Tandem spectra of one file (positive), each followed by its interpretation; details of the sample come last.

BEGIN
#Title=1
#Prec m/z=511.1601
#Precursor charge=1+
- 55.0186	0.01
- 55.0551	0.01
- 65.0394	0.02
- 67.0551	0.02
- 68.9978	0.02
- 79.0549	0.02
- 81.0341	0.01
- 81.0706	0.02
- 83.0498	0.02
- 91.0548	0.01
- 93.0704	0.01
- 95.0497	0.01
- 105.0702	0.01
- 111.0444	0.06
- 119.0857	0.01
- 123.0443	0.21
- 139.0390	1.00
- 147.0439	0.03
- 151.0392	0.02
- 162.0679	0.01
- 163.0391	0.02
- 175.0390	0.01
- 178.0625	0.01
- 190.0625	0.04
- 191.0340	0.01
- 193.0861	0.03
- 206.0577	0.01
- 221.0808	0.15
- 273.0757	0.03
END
Ion formula C27H27O10+; adduct and structure open. Class: Flavonoids. Estimated probability 0.99. Collision energy 27.5.
Assigned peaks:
  221.0808 C12H13O4+
  139.0390 C7H7O3+
  123.0443 C7H7O2+
  111.0444 C6H7O2+

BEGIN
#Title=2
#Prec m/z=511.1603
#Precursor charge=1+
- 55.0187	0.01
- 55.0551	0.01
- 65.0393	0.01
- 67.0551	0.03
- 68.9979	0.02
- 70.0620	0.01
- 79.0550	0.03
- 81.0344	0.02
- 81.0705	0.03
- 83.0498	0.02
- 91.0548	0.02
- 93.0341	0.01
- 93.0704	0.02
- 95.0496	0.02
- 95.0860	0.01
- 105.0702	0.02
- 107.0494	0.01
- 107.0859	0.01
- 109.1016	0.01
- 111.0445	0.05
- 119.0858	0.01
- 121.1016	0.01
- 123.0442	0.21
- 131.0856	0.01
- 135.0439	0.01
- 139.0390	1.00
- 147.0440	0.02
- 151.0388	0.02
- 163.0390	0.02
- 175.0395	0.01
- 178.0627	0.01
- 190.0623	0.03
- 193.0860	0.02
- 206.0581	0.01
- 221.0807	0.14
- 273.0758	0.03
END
Ion formula C27H27O10+; adduct and structure open. Class: Flavonoids. Estimated probability 0.99. Collision energy 27.5.
Assigned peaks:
  221.0807 C12H13O4+
  139.0390 C7H7O3+
  123.0442 C7H7O2+
  111.0445 C6H7O2+

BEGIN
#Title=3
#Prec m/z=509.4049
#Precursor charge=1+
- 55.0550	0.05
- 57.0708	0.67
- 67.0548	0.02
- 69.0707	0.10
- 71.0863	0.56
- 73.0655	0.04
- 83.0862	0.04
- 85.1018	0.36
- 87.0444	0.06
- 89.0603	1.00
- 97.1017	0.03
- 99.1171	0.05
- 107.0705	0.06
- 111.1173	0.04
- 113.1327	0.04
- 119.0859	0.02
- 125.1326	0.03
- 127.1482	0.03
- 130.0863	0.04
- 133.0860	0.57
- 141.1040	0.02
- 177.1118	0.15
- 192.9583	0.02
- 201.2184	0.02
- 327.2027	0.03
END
Ion C27H57O8+, likely [M+H]+ of C27H56O8; structure open. Class: Organooxygen compounds. Estimated probability 0.99. Collision energy 27.5.
Ranked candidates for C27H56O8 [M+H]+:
  CCCCCCCCCCCCCOCCOCCOCCOCCOCCOCCOCCO (0.30)
  CC(C)CCCCCCCCCCOCCOCCOCCOCCOCCOCCOCCO (0.10)
  not listed (0.60)
Assigned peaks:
  111.1173 C8H15+
  107.0705 C4H11O3+
  99.1171 C7H15+
  87.0444 C4H7O2+
  85.1018 C6H13+
  73.0655 C4H9O+
  71.0863 C5H11+
  69.0707 C5H9+
  57.0708 C4H9+
  55.0550 C4H7+

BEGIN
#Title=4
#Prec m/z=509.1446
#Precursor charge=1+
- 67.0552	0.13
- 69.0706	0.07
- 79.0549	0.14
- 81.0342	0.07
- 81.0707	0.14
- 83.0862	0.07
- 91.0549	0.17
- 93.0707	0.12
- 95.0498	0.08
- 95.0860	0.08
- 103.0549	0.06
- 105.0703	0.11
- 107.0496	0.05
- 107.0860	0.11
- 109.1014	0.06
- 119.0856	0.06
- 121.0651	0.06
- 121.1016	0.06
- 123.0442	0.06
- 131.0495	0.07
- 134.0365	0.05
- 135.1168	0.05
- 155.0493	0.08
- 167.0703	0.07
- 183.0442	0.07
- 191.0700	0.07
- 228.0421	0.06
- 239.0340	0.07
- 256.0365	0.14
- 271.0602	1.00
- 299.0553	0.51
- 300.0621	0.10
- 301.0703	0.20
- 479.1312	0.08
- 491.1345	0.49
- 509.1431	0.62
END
Ion C27H25O10+, likely [M+H]+ of C27H24O10; structure open. Estimated probability 0.96. Collision energy 27.5.
Assigned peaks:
  509.1431 C27H25O10+ precursor
  491.1345 C27H23O9+ (H2O lost)
  301.0703 C16H13O6+
  300.0621 C16H12O6+•
  299.0553 C16H11O6+
  271.0602 C15H11O5+
  256.0365 C14H8O5+•
  191.0700 C11H11O3+
  183.0442 C12H7O2+
  167.0703 C9H11O3+
  155.0493 C11H7O+
  135.1168 C10H15+
  131.0495 C9H7O+
  123.0442 C7H7O2+
  121.1016 C9H13+
  121.0651 C8H9O+
  119.0856 C9H11+
  109.1014 C8H13+
  107.0860 C8H11+
  107.0496 C7H7O+
  105.0703 C8H9+
  103.0549 C8H7+
  95.0860 C7H11+
  95.0498 C6H7O+
  93.0707 C7H9+
  91.0549 C7H7+
  83.0862 C6H11+
  81.0707 C6H9+
  81.0342 C5H5O+
  79.0549 C6H7+
  69.0706 C5H9+
  67.0552 C5H7+

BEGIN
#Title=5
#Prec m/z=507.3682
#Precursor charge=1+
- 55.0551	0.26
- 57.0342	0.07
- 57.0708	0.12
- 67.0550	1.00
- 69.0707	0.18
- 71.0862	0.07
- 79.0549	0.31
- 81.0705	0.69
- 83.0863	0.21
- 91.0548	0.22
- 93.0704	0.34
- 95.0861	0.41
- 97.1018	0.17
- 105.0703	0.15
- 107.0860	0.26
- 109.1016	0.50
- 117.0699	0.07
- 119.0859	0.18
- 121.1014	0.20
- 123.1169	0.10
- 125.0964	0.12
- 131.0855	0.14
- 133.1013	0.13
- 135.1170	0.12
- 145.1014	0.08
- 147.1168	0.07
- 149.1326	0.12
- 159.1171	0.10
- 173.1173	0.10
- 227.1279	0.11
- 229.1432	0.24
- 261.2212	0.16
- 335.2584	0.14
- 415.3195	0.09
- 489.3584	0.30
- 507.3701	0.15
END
Ion formula C30H51O6+; adduct and structure open. Estimated probability 0.99. Collision energy 27.5.
Assigned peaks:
  507.3701 C30H51O6+ precursor
  489.3584 C30H49O5+ (H2O lost)
  335.2584 C21H35O3+ (C9H16O3 lost)
  261.2212 C18H29O+
  229.1432 C12H21O4+
  227.1279 C12H19O4+
  173.1173 C9H17O3+
  159.1171 C12H15+
  149.1326 C11H17+
  147.1168 C11H15+
  145.1014 C11H13+
  135.1170 C10H15+
  133.1013 C10H13+
  131.0855 C10H11+
  125.0964 C8H13O+
  123.1169 C9H15+
  121.1014 C9H13+
  119.0859 C9H11+
  117.0699 C9H9+
  109.1016 C8H13+
  107.0860 C8H11+
  105.0703 C8H9+
  97.1018 C7H13+
  95.0861 C7H11+
  93.0704 C7H9+
  91.0548 C7H7+
  83.0863 C6H11+
  81.0705 C6H9+
  79.0549 C6H7+
  71.0862 C5H11+
  69.0707 C5H9+
  67.0550 C5H7+
  57.0708 C4H9+
  57.0342 C3H5O+
  55.0551 C4H7+

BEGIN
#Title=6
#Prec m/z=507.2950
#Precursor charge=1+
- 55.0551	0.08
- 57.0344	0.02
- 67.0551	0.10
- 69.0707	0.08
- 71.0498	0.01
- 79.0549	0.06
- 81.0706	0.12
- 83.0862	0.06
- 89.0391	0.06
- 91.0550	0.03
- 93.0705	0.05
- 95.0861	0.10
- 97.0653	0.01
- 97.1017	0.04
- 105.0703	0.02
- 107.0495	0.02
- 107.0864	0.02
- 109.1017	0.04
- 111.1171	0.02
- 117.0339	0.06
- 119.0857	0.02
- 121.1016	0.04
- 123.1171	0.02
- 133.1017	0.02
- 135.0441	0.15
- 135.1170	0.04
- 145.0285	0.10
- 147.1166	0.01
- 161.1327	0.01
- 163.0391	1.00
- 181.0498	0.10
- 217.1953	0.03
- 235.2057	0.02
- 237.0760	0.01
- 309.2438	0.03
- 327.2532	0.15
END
Ion formula C28H43O8+; adduct and structure open. Estimated probability 0.98. Collision energy 27.5.
Assigned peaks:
  327.2532 C19H35O4+ (C9H8O4 lost)
  181.0498 C9H9O4+
  163.0391 C9H7O3+
  145.0285 C9H5O2+
  135.0441 C8H7O2+
  117.0339 C8H5O+
  109.1017 C8H13+
  97.1017 C7H13+
  95.0861 C7H11+
  93.0705 C7H9+
  89.0391 C7H5+
  83.0862 C6H11+
  81.0706 C6H9+
  79.0549 C6H7+
  69.0707 C5H9+
  67.0551 C5H7+
  55.0551 C4H7+

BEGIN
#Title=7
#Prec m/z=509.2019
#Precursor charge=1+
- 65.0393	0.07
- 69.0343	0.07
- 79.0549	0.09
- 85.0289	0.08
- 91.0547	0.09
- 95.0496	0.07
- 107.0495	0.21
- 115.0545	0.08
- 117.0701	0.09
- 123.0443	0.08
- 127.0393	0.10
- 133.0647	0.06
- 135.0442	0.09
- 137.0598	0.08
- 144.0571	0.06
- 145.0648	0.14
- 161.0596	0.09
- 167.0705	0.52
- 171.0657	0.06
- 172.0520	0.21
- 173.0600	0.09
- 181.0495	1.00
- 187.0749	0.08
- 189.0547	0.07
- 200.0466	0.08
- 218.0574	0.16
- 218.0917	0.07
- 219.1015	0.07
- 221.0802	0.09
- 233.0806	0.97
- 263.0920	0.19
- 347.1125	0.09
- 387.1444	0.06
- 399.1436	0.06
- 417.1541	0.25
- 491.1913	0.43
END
Ion formula C25H33O11+; adduct and structure open. Estimated probability 1.00. Collision energy 27.5.
Assigned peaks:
  491.1913 C25H31O10+ (H2O lost)
  417.1541 C22H25O8+ (C3H8O3 lost)
  399.1436 C22H23O7+ (C3H10O4 lost)
  387.1444 C21H23O7+ (C4H10O4 lost)
  347.1125 C18H19O7+ (C7H14O4 lost)
  263.0920 C14H15O5+
  233.0806 C13H13O4+
  221.0802 C12H13O4+
  219.1015 C13H15O3+
  218.0574 C12H10O4+•
  189.0547 C11H9O3+
  187.0749 C12H11O2+
  181.0495 C9H9O4+
  173.0600 C11H9O2+
  172.0520 C11H8O2+•
  171.0657 C8H11O4+
  167.0705 C9H11O3+
  161.0596 C10H9O2+
  145.0648 C10H9O+
  137.0598 C8H9O2+
  135.0442 C8H7O2+
  133.0647 C9H9O+
  127.0393 C6H7O3+
  123.0443 C7H7O2+
  117.0701 C9H9+
  115.0545 C9H7+
  107.0495 C7H7O+
  95.0496 C6H7O+
  91.0547 C7H7+
  85.0289 C4H5O2+
  79.0549 C6H7+
  69.0343 C4H5O+
  65.0393 C5H5+

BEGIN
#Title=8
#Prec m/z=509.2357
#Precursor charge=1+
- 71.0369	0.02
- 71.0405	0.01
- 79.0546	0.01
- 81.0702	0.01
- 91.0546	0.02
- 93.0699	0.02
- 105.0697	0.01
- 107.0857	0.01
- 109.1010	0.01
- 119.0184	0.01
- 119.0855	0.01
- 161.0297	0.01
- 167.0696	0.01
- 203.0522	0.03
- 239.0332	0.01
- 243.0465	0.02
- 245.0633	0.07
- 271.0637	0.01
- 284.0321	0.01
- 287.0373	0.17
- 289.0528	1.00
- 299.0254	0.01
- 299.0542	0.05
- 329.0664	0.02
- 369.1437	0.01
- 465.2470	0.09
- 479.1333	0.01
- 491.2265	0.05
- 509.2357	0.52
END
Ion C24H38NaO10+, likely [M+Na]+ of C24H38O10; structure open. Estimated probability 0.97. Collision energy 27.5.
Assigned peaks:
  509.2357 C24H38NaO10+ precursor
  491.2265 C24H36NaO9+ (H2O lost)
  465.2470 C23H38NaO8+ (CO2 lost)
  289.0528 C9H14NaO9+
  287.0373 C9H12NaO9+
  245.0633 C8H14NaO7+

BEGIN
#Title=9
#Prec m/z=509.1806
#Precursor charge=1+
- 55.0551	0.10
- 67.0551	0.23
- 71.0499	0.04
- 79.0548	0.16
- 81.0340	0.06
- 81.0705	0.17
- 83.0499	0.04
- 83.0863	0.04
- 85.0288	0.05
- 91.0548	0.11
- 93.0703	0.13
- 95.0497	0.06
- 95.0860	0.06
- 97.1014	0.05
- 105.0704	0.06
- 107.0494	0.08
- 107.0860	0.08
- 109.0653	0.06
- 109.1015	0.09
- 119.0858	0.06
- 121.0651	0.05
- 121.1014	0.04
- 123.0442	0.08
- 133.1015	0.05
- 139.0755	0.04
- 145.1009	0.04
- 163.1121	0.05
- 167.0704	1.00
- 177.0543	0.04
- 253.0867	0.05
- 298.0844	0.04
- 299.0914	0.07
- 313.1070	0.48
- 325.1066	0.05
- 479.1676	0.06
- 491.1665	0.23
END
Ion formula probably C28H29O9+. Estimated probability 0.78. Collision energy 27.5.
Assigned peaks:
  325.1066 C19H17O5+ (C9H12O4 lost)
  313.1070 C18H17O5+ (C10H12O4 lost)
  299.0914 C17H15O5+
  253.0867 C16H13O3+
  177.0543 C10H9O3+
  167.0704 C9H11O3+
  163.1121 C11H15O+
  139.0755 C8H11O2+
  133.1015 C10H13+
  123.0442 C7H7O2+
  121.1014 C9H13+
  121.0651 C8H9O+
  119.0858 C9H11+
  109.1015 C8H13+
  109.0653 C7H9O+
  107.0860 C8H11+
  107.0494 C7H7O+
  105.0704 C8H9+
  97.1014 C7H13+
  95.0860 C7H11+
  95.0497 C6H7O+
  93.0703 C7H9+
  91.0548 C7H7+
  85.0288 C4H5O2+
  83.0863 C6H11+
  83.0499 C5H7O+
  81.0705 C6H9+
  81.0340 C5H5O+
  79.0548 C6H7+
  71.0499 C4H7O+
  67.0551 C5H7+
  55.0551 C4H7+

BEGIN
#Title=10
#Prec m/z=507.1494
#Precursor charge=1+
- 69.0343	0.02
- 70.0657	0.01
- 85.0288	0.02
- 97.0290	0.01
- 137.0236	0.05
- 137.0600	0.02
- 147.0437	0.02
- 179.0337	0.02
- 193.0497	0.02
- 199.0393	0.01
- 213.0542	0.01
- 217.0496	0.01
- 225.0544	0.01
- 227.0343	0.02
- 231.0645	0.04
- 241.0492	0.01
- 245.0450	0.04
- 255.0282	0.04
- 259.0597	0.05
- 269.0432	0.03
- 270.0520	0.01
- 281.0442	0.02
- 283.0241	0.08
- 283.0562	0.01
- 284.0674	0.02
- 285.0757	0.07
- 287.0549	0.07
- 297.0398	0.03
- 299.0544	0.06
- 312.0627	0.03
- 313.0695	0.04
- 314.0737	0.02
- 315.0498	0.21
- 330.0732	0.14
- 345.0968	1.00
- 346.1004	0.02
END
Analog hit: Centaurein | COc1ccc(-c2oc3cc(OC4OC(CO)C(O)C(O)C4O)c(OC)c(O)c3c(=O)c2OC)cc1O | [M+H]+ | delta -15.9949 | -O. Likely C24H26O12, observed as [M+H]+. The scaffold is a hypothesis. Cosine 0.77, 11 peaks. Collision energy 27.5.
Assigned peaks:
  345.0968 C18H17O7+ (C6H10O5 lost)
  330.0732 C17H14O7+•
  315.0498 C16H11O7+ (C8H16O5 lost)
  299.0544 C16H11O6+
  297.0398 C16H9O6+
  287.0549 C15H11O6+
  281.0442 C16H9O5+
  259.0597 C14H11O5+

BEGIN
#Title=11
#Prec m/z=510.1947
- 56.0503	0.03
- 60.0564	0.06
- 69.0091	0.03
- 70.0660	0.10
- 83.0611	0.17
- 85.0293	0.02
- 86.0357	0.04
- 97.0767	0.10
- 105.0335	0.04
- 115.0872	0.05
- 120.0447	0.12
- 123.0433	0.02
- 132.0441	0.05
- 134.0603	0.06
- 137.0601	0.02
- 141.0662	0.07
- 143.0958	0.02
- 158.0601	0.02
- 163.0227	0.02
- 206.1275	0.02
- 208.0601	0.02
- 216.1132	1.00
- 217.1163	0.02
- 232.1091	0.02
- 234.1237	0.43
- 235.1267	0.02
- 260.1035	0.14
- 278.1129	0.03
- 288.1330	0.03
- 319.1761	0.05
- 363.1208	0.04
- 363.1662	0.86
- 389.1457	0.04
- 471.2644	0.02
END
No annotation. Collision energy 27.5.

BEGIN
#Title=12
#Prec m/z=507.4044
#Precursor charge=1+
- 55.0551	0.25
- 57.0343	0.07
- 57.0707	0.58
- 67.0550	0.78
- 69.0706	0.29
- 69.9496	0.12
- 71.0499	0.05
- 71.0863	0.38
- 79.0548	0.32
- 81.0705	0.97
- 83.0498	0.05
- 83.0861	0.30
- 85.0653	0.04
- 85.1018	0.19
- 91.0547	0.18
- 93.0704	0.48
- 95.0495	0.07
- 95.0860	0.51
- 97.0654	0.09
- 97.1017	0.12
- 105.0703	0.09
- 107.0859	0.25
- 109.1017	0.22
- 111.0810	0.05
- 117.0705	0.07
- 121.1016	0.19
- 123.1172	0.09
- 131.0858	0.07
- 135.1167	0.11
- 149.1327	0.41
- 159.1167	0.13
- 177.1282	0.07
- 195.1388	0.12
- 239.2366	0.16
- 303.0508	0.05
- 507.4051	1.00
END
Ion formula probably C31H55O5+. Collision energy 27.5.
Assigned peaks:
  507.4051 C31H55O5+ precursor
  239.2366 C16H31O+
  195.1388 C12H19O2+
  177.1282 C12H17O+
  159.1167 C12H15+
  149.1327 C11H17+
  135.1167 C10H15+
  131.0858 C10H11+
  123.1172 C9H15+
  121.1016 C9H13+
  117.0705 C9H9+
  111.0810 C7H11O+
  109.1017 C8H13+
  107.0859 C8H11+
  105.0703 C8H9+
  97.1017 C7H13+
  97.0654 C6H9O+
  95.0860 C7H11+
  95.0495 C6H7O+
  93.0704 C7H9+
  91.0547 C7H7+
  85.1018 C6H13+
  85.0653 C5H9O+
  83.0861 C6H11+
  83.0498 C5H7O+
  81.0705 C6H9+
  79.0548 C6H7+
  71.0863 C5H11+
  71.0499 C4H7O+
  69.0706 C5H9+
  67.0550 C5H7+
  57.0707 C4H9+
  57.0343 C3H5O+
  55.0551 C4H7+

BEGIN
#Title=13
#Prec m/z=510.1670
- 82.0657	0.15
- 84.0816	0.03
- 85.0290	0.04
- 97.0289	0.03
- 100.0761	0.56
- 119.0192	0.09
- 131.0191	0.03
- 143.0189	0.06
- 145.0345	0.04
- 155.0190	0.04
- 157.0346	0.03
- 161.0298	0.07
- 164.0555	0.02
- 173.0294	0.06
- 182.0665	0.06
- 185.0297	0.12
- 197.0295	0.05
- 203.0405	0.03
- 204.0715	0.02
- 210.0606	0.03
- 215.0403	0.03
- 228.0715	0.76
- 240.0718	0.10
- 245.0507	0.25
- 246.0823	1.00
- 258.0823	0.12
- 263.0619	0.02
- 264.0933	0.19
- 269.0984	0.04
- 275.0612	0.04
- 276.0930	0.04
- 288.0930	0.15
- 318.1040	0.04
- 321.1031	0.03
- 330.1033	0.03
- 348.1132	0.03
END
Not annotated. Collision energy 27.5.

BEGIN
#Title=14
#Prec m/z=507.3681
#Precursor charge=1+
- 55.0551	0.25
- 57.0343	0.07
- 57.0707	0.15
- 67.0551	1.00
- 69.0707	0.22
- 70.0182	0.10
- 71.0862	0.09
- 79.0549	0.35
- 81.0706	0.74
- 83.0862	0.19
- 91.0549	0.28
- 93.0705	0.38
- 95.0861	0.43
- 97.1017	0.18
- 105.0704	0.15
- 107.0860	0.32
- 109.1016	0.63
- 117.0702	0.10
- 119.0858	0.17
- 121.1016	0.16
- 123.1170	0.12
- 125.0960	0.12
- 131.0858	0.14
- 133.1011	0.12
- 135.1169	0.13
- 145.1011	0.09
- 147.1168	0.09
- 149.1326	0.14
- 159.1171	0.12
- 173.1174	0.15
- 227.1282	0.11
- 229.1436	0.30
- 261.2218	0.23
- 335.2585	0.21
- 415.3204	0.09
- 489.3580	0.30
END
Ion formula C30H51O6+; adduct and structure open. Estimated probability 0.99. Collision energy 27.5.
Assigned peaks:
  489.3580 C30H49O5+ (H2O lost)
  415.3204 C27H43O3+ (C3H8O3 lost)
  335.2585 C21H35O3+ (C9H16O3 lost)
  261.2218 C18H29O+
  229.1436 C12H21O4+
  227.1282 C12H19O4+
  173.1174 C9H17O3+
  159.1171 C12H15+
  149.1326 C11H17+
  147.1168 C11H15+
  145.1011 C11H13+
  135.1169 C10H15+
  133.1011 C10H13+
  131.0858 C10H11+
  125.0960 C8H13O+
  123.1170 C9H15+
  121.1016 C9H13+
  119.0858 C9H11+
  117.0702 C9H9+
  109.1016 C8H13+
  107.0860 C8H11+
  105.0704 C8H9+
  97.1017 C7H13+
  95.0861 C7H11+
  93.0705 C7H9+
  91.0549 C7H7+
  83.0862 C6H11+
  81.0706 C6H9+
  79.0549 C6H7+
  71.0862 C5H11+
  69.0707 C5H9+
  67.0551 C5H7+
  57.0707 C4H9+
  57.0343 C3H5O+
  55.0551 C4H7+

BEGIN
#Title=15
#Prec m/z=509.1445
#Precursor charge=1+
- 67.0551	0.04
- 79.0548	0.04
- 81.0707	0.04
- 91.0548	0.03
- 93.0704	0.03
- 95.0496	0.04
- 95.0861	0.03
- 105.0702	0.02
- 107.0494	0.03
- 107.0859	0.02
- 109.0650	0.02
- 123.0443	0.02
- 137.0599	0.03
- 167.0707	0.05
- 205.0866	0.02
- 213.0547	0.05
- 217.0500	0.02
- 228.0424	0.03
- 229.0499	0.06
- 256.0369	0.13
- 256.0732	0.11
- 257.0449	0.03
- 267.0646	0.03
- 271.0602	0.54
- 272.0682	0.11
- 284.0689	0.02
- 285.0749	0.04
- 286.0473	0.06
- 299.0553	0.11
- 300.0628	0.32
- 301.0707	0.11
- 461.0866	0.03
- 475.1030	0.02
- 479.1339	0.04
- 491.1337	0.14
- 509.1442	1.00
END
Ion formula C27H25O10+; adduct and structure open. Estimated probability 1.00. Collision energy 27.5.
Assigned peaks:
  509.1442 C27H25O10+ precursor
  491.1337 C27H23O9+ (H2O lost)
  479.1339 C26H23O9+ (CH2O lost)
  475.1030 C26H19O9+ (CH6O lost)
  461.0866 C25H17O9+ (C2H8O lost)
  301.0707 C16H13O6+
  300.0628 C16H12O6+•
  299.0553 C16H11O6+
  286.0473 C15H10O6+•
  272.0682 C15H12O5+•
  271.0602 C15H11O5+
  267.0646 C16H11O4+
  257.0449 C14H9O5+
  256.0732 C15H12O4+•
  256.0369 C14H8O5+•
  229.0499 C13H9O4+
  217.0500 C12H9O4+
  213.0547 C13H9O3+
  205.0866 C12H13O3+
  167.0707 C9H11O3+
  137.0599 C8H9O2+
  123.0443 C7H7O2+
  109.0650 C7H9O+
  107.0859 C8H11+
  107.0494 C7H7O+
  105.0702 C8H9+
  95.0861 C7H11+
  95.0496 C6H7O+
  93.0704 C7H9+
  91.0548 C7H7+
  81.0707 C6H9+
  79.0548 C6H7+
  67.0551 C5H7+

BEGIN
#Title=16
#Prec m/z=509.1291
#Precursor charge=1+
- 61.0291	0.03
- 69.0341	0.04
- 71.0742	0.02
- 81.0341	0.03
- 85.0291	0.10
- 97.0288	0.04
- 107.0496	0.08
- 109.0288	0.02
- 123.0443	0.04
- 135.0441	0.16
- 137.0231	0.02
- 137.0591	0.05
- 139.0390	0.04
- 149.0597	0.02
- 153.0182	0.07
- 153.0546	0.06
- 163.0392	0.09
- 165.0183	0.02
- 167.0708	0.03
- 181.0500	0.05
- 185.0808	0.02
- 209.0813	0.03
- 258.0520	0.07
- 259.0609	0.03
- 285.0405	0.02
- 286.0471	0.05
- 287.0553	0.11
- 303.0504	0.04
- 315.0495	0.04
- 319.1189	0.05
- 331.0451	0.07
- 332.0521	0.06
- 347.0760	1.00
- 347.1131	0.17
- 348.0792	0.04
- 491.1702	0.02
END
Ion C23H25O13+, likely [M+H]+ of C23H24O13; structure open. Class: Flavonoids. Estimated probability 0.96. Collision energy 27.5.
Ranked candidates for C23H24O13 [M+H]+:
  Syringetin-3-O-glucoside, COc1cc(-c2oc3cc(O)cc(O)c3c(=O)c2OC2OC(CO)C(O)C(O)C2O)cc(OC)c1O (0.30)
  not listed (0.70)
Assigned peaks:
  347.1131 C18H19O7+ (C5H6O6 lost)
  347.0760 C17H15O8+ (C6H10O5 lost)
  331.0451 C16H11O8+ (C7H14O5 lost)
  303.0504 C15H11O7+
  287.0553 C15H11O6+
  181.0500 C9H9O4+
  163.0392 C9H7O3+
  153.0546 C8H9O3+
  153.0182 C7H5O4+
  139.0390 C7H7O3+
  137.0591 C8H9O2+
  135.0441 C8H7O2+
  107.0496 C7H7O+
  85.0291 C4H5O2+
  69.0341 C4H5O+

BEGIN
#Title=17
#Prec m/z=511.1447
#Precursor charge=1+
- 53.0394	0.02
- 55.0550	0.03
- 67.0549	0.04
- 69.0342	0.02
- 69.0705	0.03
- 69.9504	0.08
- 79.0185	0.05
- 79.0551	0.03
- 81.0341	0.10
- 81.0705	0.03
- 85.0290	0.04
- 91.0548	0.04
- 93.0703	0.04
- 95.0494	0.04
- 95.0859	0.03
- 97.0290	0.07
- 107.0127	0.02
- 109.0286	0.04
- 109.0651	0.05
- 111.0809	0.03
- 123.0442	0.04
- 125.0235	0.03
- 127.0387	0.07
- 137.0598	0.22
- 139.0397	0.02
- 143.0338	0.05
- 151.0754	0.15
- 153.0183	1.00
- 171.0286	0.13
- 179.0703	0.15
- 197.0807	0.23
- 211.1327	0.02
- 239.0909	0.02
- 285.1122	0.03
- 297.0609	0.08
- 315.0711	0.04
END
Ion C23H27O13+, likely [M+H]+ of C23H26O13; structure open. Class: Organooxygen compounds. Estimated probability 0.94. Collision energy 27.5.
Assigned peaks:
  315.0711 C13H15O9+ (C10H12O4 lost)
  297.0609 C13H13O8+
  197.0807 C10H13O4+
  179.0703 C10H11O3+
  171.0286 C7H7O5+
  153.0183 C7H5O4+
  151.0754 C9H11O2+
  143.0338 C6H7O4+
  137.0598 C8H9O2+
  127.0387 C6H7O3+
  109.0651 C7H9O+
  97.0290 C5H5O2+
  93.0703 C7H9+
  91.0548 C7H7+
  85.0290 C4H5O2+
  81.0341 C5H5O+
  79.0185 C5H3O+
  67.0549 C5H7+

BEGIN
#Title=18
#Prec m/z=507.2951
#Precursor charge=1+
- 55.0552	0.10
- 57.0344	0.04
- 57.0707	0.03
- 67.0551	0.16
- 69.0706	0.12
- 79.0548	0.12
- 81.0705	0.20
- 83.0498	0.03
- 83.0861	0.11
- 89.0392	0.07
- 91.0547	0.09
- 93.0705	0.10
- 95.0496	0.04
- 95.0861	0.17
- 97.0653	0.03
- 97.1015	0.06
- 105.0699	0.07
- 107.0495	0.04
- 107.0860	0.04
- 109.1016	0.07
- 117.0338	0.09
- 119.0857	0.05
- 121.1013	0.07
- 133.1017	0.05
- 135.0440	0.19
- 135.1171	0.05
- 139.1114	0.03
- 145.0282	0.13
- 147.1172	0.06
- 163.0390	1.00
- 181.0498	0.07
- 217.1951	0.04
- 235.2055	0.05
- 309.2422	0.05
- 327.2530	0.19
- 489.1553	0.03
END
Ion formula C28H43O8+; adduct and structure open. Estimated probability 0.98. Collision energy 27.5.
Assigned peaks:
  327.2530 C19H35O4+ (C9H8O4 lost)
  309.2422 C19H33O3+ (C9H10O5 lost)
  235.2055 C16H27O+
  217.1951 C16H25+
  181.0498 C9H9O4+
  163.0390 C9H7O3+
  147.1172 C11H15+
  145.0282 C9H5O2+
  135.1171 C10H15+
  135.0440 C8H7O2+
  133.1017 C10H13+
  121.1013 C9H13+
  119.0857 C9H11+
  117.0338 C8H5O+
  109.1016 C8H13+
  107.0860 C8H11+
  107.0495 C7H7O+
  105.0699 C8H9+
  97.1015 C7H13+
  95.0861 C7H11+
  95.0496 C6H7O+
  93.0705 C7H9+
  91.0547 C7H7+
  89.0392 C7H5+
  83.0861 C6H11+
  81.0705 C6H9+
  79.0548 C6H7+
  69.0706 C5H9+
  67.0551 C5H7+
  57.0344 C3H5O+
  55.0552 C4H7+

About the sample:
Organism listed for the study: Indigofera bungeana
Acquired on: Q Exactive
Study: Reference metabolome of Indigofera bungeana, several tissues, redundant spectra removed
